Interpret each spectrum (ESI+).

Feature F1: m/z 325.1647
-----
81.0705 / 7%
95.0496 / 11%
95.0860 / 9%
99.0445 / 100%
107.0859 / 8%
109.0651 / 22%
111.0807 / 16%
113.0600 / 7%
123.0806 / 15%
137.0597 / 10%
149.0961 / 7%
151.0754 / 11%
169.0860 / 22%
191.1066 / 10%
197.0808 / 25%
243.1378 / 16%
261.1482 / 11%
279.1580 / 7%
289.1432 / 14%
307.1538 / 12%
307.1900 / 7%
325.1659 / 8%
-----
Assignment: Ion formula C17H25O6+; adduct and structure open. It comes off at 375 s.
Candidates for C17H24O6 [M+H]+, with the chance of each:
  CC(=O)OCC(CCCC1=CC(=O)OC1)CC(=O)C=C(C)CO, p=0.06
  CC1CCC2C3(CCC(=O)O3)COC3OC4(C)CCC1C32OO4, p=0.06
  other, p=0.88
Fragment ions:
  325.1659: C17H25O6+ precursor
  307.1538: C17H23O5+ (loss of H2O)
  289.1432: C17H21O4+ (loss of 2 H2O)
  261.1482: C16H21O3+ (loss of CH2O2 + H2O)
  243.1378: C16H19O2+ (loss of CH6O4)
  197.0808: C10H13O4+ (loss of C7H12O2)
  191.1066: C12H15O2+ (loss of C5H10O4)
  169.0860: C9H13O3+ (loss of C8H12O3)
  151.0754: C9H11O2+ (loss of C8H14O4)
  137.0597: C8H9O2+ (loss of C9H16O4)
  113.0600: C6H9O2+
  111.0807: C7H11O+
  109.0651: C7H9O+
  107.0859: C8H11+
  99.0445: C5H7O2+
  95.0860: C7H11+
  95.0496: C6H7O+
  81.0705: C6H9+

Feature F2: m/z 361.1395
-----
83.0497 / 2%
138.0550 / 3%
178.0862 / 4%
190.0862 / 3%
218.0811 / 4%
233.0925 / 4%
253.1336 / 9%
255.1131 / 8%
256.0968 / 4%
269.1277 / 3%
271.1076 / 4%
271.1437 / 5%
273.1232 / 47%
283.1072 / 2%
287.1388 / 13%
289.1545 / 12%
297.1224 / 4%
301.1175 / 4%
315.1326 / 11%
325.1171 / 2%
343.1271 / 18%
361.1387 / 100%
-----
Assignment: Ion formula C18H21N2O6+; adduct and structure open. It comes off at 376 s.
Fragment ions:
  361.1387: C18H21N2O6+ precursor
  289.1545: C16H21N2O3+ (loss of C2O3)
  287.1388: C16H19N2O3+ (loss of C2H2O3)
  283.1072: C16H15N2O3+ (loss of C2H6O3)
  273.1232: C15H17N2O3+ (loss of C3H4O3)
  271.1437: C16H19N2O2+ (loss of C2H2O4)
  271.1076: C15H15N2O3+ (loss of C3H6O3)
  256.0968: C15H14NO3+ (loss of C3H7NO3)
  255.1131: C15H15N2O2+ (loss of C3H6O4)
  253.1336: C16H17N2O+ (loss of C2H4O5)
  233.0925: C12H13N2O3+ (loss of C6H8O3)
  218.0811: C12H12NO3+ (loss of C6H9NO3)
  190.0862: C11H12NO2+ (loss of C7H9NO4)
  178.0862: C10H12NO2+ (loss of C8H9NO4)
  138.0550: C7H8NO2+
  83.0497: C5H7O+

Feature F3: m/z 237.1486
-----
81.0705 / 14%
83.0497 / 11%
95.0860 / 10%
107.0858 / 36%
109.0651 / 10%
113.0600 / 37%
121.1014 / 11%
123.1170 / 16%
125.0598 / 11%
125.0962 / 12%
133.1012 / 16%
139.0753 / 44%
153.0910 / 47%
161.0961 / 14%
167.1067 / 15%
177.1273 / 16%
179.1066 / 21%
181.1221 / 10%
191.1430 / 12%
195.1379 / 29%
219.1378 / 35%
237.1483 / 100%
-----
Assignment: Ion formula C14H21O3+; adduct and structure open. It comes off at 377 s.
Fragment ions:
  237.1483: C14H21O3+ precursor
  219.1378: C14H19O2+ (loss of H2O)
  195.1379: C12H19O2+ (loss of C2H2O)
  191.1430: C13H19O+ (loss of CH2O2)
  181.1221: C11H17O2+ (loss of C3H4O)
  179.1066: C11H15O2+ (loss of C3H6O)
  177.1273: C12H17O+ (loss of C2H4O2)
  167.1067: C10H15O2+ (loss of C4H6O)
  161.0961: C11H13O+ (loss of C3H8O2)
  153.0910: C9H13O2+ (loss of C5H8O)
  139.0753: C8H11O2+ (loss of C6H10O)
  125.0962: C8H13O+ (loss of C6H8O2)
  125.0598: C7H9O2+ (loss of C7H12O)
  123.1170: C9H15+ (loss of C5H6O3)
  113.0600: C6H9O2+ (loss of C8H12O)
  109.0651: C7H9O+ (loss of C7H12O2)
  107.0858: C8H11+ (loss of C6H10O3)
  95.0860: C7H11+ (loss of C7H10O3)
  83.0497: C5H7O+ (loss of C9H14O2)
  81.0705: C6H9+ (loss of C8H12O3)

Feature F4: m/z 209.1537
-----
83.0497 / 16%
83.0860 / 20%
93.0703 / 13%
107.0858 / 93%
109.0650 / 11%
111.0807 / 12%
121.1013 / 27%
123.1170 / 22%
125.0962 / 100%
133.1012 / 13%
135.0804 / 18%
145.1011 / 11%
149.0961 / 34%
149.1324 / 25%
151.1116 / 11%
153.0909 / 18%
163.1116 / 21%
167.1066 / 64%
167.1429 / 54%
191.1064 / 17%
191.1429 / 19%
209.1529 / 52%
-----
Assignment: Ion formula C13H21O2+; adduct and structure open. It comes off at 377 s.
Fragment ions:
  209.1529: C13H21O2+ precursor
  191.1429: C13H19O+ (loss of H2O)
  167.1429: C11H19O+ (loss of C2H2O)
  167.1066: C10H15O2+ (loss of C3H6)
  163.1116: C11H15O+ (loss of C2H6O)
  153.0909: C9H13O2+ (loss of C4H8)
  151.1116: C10H15O+ (loss of C3H6O)
  149.1324: C11H17+ (loss of C2H4O2)
  125.0962: C8H13O+ (loss of C5H8O)
  123.1170: C9H15+ (loss of C4H6O2)
  111.0807: C7H11O+ (loss of C6H10O)
  109.0650: C7H9O+ (loss of C6H12O)
  107.0858: C8H11+ (loss of C5H10O2)
  93.0703: C7H9+ (loss of C6H12O2)
  83.0860: C6H11+ (loss of C7H10O2)
  83.0497: C5H7O+ (loss of C8H14O)

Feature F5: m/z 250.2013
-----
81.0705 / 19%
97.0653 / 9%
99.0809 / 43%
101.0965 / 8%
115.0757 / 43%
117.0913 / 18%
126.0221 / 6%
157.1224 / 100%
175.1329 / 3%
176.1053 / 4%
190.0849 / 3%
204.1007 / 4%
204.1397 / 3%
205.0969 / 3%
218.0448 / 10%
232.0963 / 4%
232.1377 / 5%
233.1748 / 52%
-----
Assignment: Ion C12H28NO4+, likely [M+NH4]+ of C12H24O4; structure open. It comes off at 378 s.
Fragment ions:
  233.1748: C12H25O4+ (loss of NH3)
  157.1224: C9H17O2+ (loss of C3H11NO2)
  117.0913: C6H13O2+ (loss of C6H15NO2)
  115.0757: C6H11O2+ (loss of C6H17NO2)
  101.0965: C6H13O+ (loss of C6H15NO3)
  99.0809: C6H11O+ (loss of C6H17NO3)
  97.0653: C6H9O+ (loss of C6H19NO3)
  81.0705: C6H9+ (loss of C6H19NO4)

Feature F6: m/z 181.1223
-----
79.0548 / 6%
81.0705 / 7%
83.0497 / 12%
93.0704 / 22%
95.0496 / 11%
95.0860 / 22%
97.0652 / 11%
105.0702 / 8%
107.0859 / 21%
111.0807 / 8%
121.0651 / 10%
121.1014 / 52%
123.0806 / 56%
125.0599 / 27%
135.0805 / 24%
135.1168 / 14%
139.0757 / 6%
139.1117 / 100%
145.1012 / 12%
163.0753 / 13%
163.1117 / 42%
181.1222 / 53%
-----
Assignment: Ion formula C11H17O2+; adduct and structure open. It comes off at 378 s.
Fragment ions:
  181.1222: C11H17O2+ precursor
  163.1117: C11H15O+ (loss of H2O)
  139.1117: C9H15O+ (loss of C2H2O)
  139.0757: C8H11O2+ (loss of C3H6)
  135.1168: C10H15+ (loss of CH2O2)
  125.0599: C7H9O2+ (loss of C4H8)
  121.0651: C8H9O+ (loss of C3H8O)
  111.0807: C7H11O+ (loss of C4H6O)
  107.0859: C8H11+ (loss of C3H6O2)
  105.0702: C8H9+ (loss of C3H8O2)
  97.0652: C6H9O+ (loss of C5H8O)
  95.0860: C7H11+ (loss of C4H6O2)
  95.0496: C6H7O+ (loss of C5H10O)
  93.0704: C7H9+ (loss of C4H8O2)
  83.0497: C5H7O+ (loss of C6H10O)
  81.0705: C6H9+ (loss of C5H8O2)
  79.0548: C6H7+ (loss of C5H10O2)

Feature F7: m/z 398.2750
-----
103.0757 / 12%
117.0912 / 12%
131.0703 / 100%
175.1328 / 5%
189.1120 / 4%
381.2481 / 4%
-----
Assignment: Ion C18H40NO8+, likely [M+NH4]+ of C18H36O8; structure open. Likely class: Organooxygen compounds. It comes off at 379 s.
Candidates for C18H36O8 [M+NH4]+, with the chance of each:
  CC(O)COC(C)COC(C)COC(C)COC(C)COC(C)C(=O)O (in silico), p=0.14
  CC(O)COC(C)COC(C)COC(C)C(=O)OC(C)COC(C)CO, p=0.05
  other, p=0.81
Fragment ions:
  381.2481: C18H37O8+ (loss of NH3)
  189.1120: C9H17O4+
  175.1328: C9H19O3+
  131.0703: C6H11O3+
  117.0912: C6H13O2+
  103.0757: C5H11O2+

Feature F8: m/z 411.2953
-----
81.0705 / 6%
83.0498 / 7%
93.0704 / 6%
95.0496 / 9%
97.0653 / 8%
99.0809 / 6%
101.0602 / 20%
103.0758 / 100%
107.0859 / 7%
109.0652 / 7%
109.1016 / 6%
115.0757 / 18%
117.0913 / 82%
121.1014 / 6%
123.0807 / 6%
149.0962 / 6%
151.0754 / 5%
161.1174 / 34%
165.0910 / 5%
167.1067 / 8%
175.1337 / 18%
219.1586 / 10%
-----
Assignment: Ion C20H43O8+, likely [M+H]+ of C20H42O8; structure open. It comes off at 380 s.
Candidates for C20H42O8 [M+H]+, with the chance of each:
  CC(O)COC(C)COC(C)COC(C)COC(C)COC(C)COCCO (in silico), p=0.06
  CC(CO)OCC(C)OCC(C)OCC(C)OCC(C)OCC(C)OCCO (in silico), p=0.05
  CCOCC(O)COC(C)COC(C)COC(C)COC(C)COC(C)CO, p=0.03
  other, p=0.86
Fragment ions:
  219.1586: C11H23O4+ (loss of C9H20O4)
  175.1337: C9H19O3+
  167.1067: C10H15O2+
  165.0910: C10H13O2+
  161.1174: C8H17O3+
  151.0754: C9H11O2+
  117.0913: C6H13O2+
  115.0757: C6H11O2+
  109.1016: C8H13+
  109.0652: C7H9O+
  107.0859: C8H11+
  103.0758: C5H11O2+
  101.0602: C5H9O2+
  99.0809: C6H11O+
  97.0653: C6H9O+
  95.0496: C6H7O+
  93.0704: C7H9+
  83.0498: C5H7O+
  81.0705: C6H9+

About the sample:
Study organism: Bacillariophyta
Instrument: Q Exactive
Study design: The design appears to include several culture groups (coded 1, 2 and C) with blanks and a pooled QC.
Preparation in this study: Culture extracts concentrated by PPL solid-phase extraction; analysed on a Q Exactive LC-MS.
Extract: PPL solid-phase extraction
Study: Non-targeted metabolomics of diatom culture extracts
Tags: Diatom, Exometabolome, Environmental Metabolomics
